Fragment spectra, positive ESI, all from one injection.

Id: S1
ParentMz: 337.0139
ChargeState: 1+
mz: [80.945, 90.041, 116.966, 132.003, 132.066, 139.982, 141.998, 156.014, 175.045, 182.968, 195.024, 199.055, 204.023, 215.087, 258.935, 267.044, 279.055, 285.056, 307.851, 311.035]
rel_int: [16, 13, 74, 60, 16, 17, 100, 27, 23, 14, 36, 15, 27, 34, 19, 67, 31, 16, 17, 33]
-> No annotation. Eluted at 38 s.

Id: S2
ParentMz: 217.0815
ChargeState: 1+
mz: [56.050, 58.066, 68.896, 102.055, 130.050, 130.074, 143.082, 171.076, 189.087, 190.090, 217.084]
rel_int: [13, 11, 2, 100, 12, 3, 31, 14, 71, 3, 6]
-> C8H13N2O5+; most likely C8H12N2O5 as [M+H]+. No structure assigned. Likely class: Carboxylic acids and derivatives. Estimated probability 0.80. Eluted at 42 s.
Assigned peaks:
- 56.050 = C3H6N+ (loss of C5H7NO5)
- 58.066 = C3H8N+ (loss of C5H5NO5)
- 102.055 = C4H8NO2+ (loss of C4H5NO3)
- 130.050 = C5H8NO3+ (loss of C3H5NO2)
- 143.082 = C6H11N2O2+ (loss of C2H2O3)
- 171.076 = C7H11N2O3+ (loss of CH2O2)
- 189.087 = C7H13N2O4+ (loss of CO)
- 217.084 = C8H13N2O5+ precursor
Candidates, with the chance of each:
- 0.29 2-[4-(carboxymethyl)-3-oxopiperazin-1-yl]acetic acid, O=C(O)CN1CCN(CC(=O)O)C(=O)C1 as [M+H]+
- 0.18 Ethylenediaminetriacetic acid, O=C(O)CNCCN(CC(=O)O)CC(=O)O as [M+H-H2O]+
- 0.53 other

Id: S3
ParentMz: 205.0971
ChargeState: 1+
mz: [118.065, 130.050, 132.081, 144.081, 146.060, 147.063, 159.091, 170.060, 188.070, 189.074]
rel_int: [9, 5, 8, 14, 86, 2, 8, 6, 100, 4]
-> [M+H]+, C11H12N2O2, NC(Cc1c[nH]c2ccccc12)C(=O)O, Tryptophan [level 2] The spectrum does not separate it from O=C(O)CNCc1c[nH]c2ccccc12. Class: Indoles and derivatives. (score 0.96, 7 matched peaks). Eluted at 51 s.
Assigned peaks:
- 118.065 = C8H8N+ (loss of C3H5NO2)
- 132.081 = C9H10N+ (loss of C2H3NO2)
- 144.081 = C10H10N+ (loss of CH3NO2)
- 146.060 = C9H8NO+ (loss of C2H5NO)
- 159.091 = C10H11N2+ (loss of CH2O2)
- 170.060 = C11H8NO+ (loss of H2O + NH3)
- 188.070 = C11H10NO2+ (loss of NH3)

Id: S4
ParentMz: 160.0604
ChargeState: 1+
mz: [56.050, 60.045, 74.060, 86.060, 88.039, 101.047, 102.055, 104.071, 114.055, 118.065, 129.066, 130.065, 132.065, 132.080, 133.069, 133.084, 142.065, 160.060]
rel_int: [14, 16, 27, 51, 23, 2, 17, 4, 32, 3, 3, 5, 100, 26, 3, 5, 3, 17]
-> The ion is C6H10NO4+. Likely class: Carboxylic acids and derivatives. Possibly formed in the source. Estimated probability 0.99. Eluted at 54 s.
Assigned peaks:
- 56.050 = C3H6N+ (loss of C3H4O4)
- 60.045 = C2H6NO+ (loss of C4H4O3)
- 74.060 = C3H8NO+ (loss of C3H2O3)
- 86.060 = C4H8NO+ (loss of C2H2O3)
- 88.039 = C3H6NO2+ (loss of C3H4O2)
- 102.055 = C4H8NO2+ (loss of C2H2O2)
- 104.071 = C4H10NO2+ (loss of C2O2)
- 114.055 = C5H8NO2+ (loss of CH2O2)
- 132.065 = C5H10NO3+ (loss of CO)
- 160.060 = C6H10NO4+ precursor

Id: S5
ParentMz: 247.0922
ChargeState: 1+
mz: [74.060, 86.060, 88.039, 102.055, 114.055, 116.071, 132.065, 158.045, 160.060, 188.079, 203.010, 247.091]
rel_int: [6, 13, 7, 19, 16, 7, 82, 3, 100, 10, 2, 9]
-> The ion is C9H15N2O6+. Likely class: Carboxylic acids and derivatives. Estimated probability 1.00. Eluted at 54 s.
Assigned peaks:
- 74.060 = C3H8NO+ (loss of C6H7NO5)
- 86.060 = C4H8NO+ (loss of C5H7NO5)
- 88.039 = C3H6NO2+ (loss of C6H9NO4)
- 102.055 = C4H8NO2+ (loss of C5H7NO4)
- 114.055 = C5H8NO2+ (loss of C4H7NO4)
- 116.071 = C5H10NO2+ (loss of C4H5NO4)
- 132.065 = C5H10NO3+ (loss of C4H5NO3)
- 160.060 = C6H10NO4+ (loss of C3H5NO2)
- 247.091 = C9H15N2O6+ precursor
Candidates, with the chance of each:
- 0.17 O=C(O)CN(CO)CCN(CC(=O)O)CC(=O)O as [M+H-H2O]+
- 0.06 C=[N+](CCN(CC(=O)O)CC(=O)O)CC(=O)O as [M]+
- 0.77 other

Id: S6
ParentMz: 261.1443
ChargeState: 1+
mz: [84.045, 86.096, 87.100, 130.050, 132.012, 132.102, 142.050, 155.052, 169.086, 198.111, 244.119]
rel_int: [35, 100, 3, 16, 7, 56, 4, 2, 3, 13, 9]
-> Neutral formula C11H20N2O5 ([M+H]+); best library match gamma-Glutamylleucine, SMILES CC(C)CC(N=C(O)CCC(N)C(=O)O)C(=O)O. Isomers are not excluded. Class: Organic acids and derivatives / Carboxylic acids and derivatives. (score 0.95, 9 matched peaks). Eluted at 61 s.
Assigned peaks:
- 84.045 = C4H6NO+ (loss of C7H15NO4)
- 86.096 = C5H12N+ (loss of C6H9NO5)
- 130.050 = C5H8NO3+ (loss of C6H13NO2)
- 132.102 = C6H14NO2+ (loss of C5H7NO3)
- 142.050 = C6H8NO3+ (loss of C5H13NO2)
- 169.086 = C9H13O3+ (loss of C2H8N2O2)
- 198.111 = C10H16NO3+ (loss of CH5NO2)
- 244.119 = C11H18NO5+ (loss of NH3)

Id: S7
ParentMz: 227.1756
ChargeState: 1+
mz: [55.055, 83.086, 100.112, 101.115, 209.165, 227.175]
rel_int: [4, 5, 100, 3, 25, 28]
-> The ion is C12H23N2O2+. Estimated probability 1.00. Eluted at 72 s.
Assigned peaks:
- 83.086 = C6H11+ (loss of C6H12N2O2)
- 100.112 = C6H14N+ (loss of C6H9NO2)
- 209.165 = C12H21N2O+ (loss of H2O)
- 227.175 = C12H23N2O2+ precursor

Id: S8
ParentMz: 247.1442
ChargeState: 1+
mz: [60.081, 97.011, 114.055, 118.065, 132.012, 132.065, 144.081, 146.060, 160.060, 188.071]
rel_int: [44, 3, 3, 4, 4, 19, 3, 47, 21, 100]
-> The ion is C14H19N2O2+. Likely class: Carboxylic acids and derivatives. Estimated probability 1.00. Eluted at 77 s.
Assigned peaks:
- 60.081 = C3H10N+ (loss of C11H9NO2)
- 146.060 = C9H8NO+ (loss of C5H11NO)
- 188.071 = C11H10NO2+ (loss of C3H9N)

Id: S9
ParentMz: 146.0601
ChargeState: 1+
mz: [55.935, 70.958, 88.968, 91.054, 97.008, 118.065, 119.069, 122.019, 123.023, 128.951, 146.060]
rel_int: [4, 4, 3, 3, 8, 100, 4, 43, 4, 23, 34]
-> The ion is C9H8NO+. Likely class: Indoles and derivatives. Estimated probability 1.00. Eluted at 82 s.
Assigned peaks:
- 118.065 = C8H8N+ (loss of CO)
- 146.060 = C9H8NO+ precursor

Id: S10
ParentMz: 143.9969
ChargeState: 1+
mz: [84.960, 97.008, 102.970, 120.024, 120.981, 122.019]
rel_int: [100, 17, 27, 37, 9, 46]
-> Unassigned. Eluted at 88 s.

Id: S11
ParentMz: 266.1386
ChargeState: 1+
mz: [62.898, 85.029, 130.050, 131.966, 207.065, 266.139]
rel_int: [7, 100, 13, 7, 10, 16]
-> The ion is C14H20NO4+. Estimated probability 0.96. Eluted at 126 s.
Assigned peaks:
- 85.029 = C4H5O2+ (loss of C10H15NO2)
- 130.050 = C5H8NO3+ (loss of C9H12O)
- 207.065 = C11H11O4+ (loss of C3H9N)
- 266.139 = C14H20NO4+ precursor

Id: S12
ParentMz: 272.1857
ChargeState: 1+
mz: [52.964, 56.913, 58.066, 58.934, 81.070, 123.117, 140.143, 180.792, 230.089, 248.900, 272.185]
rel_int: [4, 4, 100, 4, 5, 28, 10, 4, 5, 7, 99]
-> C14H26NO4+; most likely C14H25NO4 as [M+H]+. No structure assigned. Likely class: Fatty Acyls. Estimated probability 0.95. Eluted at 135 s.
Assigned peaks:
- 58.066 = C3H8N+
- 81.070 = C6H9+ (loss of C8H17NO4)
- 123.117 = C9H15+ (loss of C5H11NO4)
- 140.143 = C9H18N+ (loss of C5H8O4)
- 272.185 = C14H26NO4+ precursor
Candidates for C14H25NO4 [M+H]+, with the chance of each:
- 0.25 COC(=O)CCC(=O)OC1CC(C)(C)NC(C)(C)C1
- 0.23 CC1(C)CC(OC(=O)CCCC(=O)O)CC(C)(C)N1
- 0.04 CC(CC(=O)OC1CC(C)(C)NC(C)(C)C1)C(=O)O
- 0.48 other

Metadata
Organism or sample type: Homo sapiens
Acquired on: Q Exactive
Preparation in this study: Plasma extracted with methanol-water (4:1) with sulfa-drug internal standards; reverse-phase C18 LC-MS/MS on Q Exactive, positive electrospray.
Method: C18 positive mode Q Exactive
Clinical group: sleep deprivation
Material: blood plasma
Sampling clock time: 17:20
Extract: methanol-water (4:1)
Time: Visit1
Study: ONR Primary - Human-Plasma
Repository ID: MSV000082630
